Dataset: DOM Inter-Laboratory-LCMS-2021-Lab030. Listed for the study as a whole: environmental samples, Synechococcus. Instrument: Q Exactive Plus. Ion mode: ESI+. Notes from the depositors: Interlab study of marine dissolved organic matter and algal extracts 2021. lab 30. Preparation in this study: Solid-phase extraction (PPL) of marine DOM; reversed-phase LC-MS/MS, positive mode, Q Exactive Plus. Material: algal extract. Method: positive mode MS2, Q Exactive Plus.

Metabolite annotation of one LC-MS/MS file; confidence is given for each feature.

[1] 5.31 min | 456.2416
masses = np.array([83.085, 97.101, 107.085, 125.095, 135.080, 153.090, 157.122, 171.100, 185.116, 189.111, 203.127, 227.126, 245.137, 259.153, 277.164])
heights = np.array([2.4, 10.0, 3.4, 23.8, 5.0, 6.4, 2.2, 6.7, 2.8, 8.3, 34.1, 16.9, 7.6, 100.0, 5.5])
Likely formula C19H34O11 ([M+NH4]+, ion C19H38NO11+). Likely class: Glycerolipids. Confidence 1.00.
Peaks:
- 277.164: C13H25O6+
- 259.153: C13H23O5+
- 245.137: C12H21O5+
- 227.126: C12H19O4+
- 203.127: C10H19O4+
- 189.111: C9H17O4+
- 171.100: C9H15O3+
- 153.090: C9H13O2+
- 135.080: C9H11O+
- 125.095: C8H13O+
- 97.101: C7H13+

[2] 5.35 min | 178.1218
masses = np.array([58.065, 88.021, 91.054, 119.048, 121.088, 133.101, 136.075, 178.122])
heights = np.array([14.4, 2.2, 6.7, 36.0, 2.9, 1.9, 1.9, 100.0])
Composition C11H16NO+; not identified further. Likely class: Benzene and substituted derivatives. Confidence 1.00.
Peaks:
- 178.122: C11H16NO+ (precursor)
- 136.075: C8H10NO+
- 133.101: C10H13+
- 119.048: C8H7O+
- 91.054: C7H7+
- 58.065: C3H8N+

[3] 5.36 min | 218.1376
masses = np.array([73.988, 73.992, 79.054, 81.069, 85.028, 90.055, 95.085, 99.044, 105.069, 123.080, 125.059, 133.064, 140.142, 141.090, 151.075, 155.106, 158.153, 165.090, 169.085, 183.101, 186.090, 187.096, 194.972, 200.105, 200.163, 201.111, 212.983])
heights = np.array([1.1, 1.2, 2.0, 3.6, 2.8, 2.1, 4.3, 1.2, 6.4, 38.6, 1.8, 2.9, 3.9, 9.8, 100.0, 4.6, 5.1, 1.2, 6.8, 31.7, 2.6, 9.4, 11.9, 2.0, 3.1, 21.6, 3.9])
Composition C10H20NO4+; not identified further. Confidence 1.00.
Peaks:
- 201.111: C10H17O4+
- 187.096: C9H15O4+
- 183.101: C10H15O3+
- 169.085: C9H13O3+
- 155.106: C9H15O2+
- 151.075: C9H11O2+
- 141.090: C8H13O2+
- 123.080: C8H11O+
- 105.069: C8H9+
- 95.085: C7H11+

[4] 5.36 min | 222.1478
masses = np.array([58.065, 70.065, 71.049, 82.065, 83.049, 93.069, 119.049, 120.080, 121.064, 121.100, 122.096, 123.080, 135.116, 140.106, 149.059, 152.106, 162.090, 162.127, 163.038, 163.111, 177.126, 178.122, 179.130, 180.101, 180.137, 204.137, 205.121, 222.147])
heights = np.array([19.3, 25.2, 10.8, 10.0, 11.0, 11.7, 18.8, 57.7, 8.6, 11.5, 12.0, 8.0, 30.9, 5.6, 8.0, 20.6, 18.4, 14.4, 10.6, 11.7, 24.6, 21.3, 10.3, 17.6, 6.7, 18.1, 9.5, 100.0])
Ion formula probably C13H20NO2+. Confidence 0.79.
Peaks:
- 222.147: C13H20NO2+ (precursor)
- 205.121: C13H17O2+
- 204.137: C13H18NO+
- 180.137: C11H18NO+
- 180.101: C10H14NO2+
- 179.130: C11H17NO+•
- 178.122: C11H16NO+
- 177.126: C12H17O+
- 163.111: C11H15O+
- 162.127: C11H16N+
- 162.090: C10H12NO+
- 152.106: C9H14NO+
- 149.059: C9H9O2+
- 140.106: C8H14NO+
- 135.116: C10H15+
- 123.080: C8H11O+
- 122.096: C8H12N+
- 121.100: C9H13+
- 121.064: C8H9O+
- 120.080: C8H10N+
- 119.049: C8H7O+
- 93.069: C7H9+
- 83.049: C5H7O+
- 82.065: C5H8N+
- 71.049: C4H7O+
- 70.065: C4H8N+
- 58.065: C3H8N+

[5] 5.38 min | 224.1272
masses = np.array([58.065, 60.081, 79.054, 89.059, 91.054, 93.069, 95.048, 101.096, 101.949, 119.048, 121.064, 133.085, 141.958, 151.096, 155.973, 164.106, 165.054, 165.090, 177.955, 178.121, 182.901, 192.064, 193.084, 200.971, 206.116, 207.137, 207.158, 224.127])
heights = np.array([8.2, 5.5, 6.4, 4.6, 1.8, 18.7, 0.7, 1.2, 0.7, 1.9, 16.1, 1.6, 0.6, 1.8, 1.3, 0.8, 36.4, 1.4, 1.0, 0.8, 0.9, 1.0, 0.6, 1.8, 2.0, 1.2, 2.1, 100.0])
Composition C12H18NO3+; not identified further. Confidence 1.00.
Peaks:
- 224.127: C12H18NO3+ (precursor)
- 206.116: C12H16NO2+
- 165.054: C9H9O3+
- 121.064: C8H9O+
- 119.048: C8H7O+
- 93.069: C7H9+
- 91.054: C7H7+
- 79.054: C6H7+
- 60.081: C3H10N+
- 58.065: C3H8N+
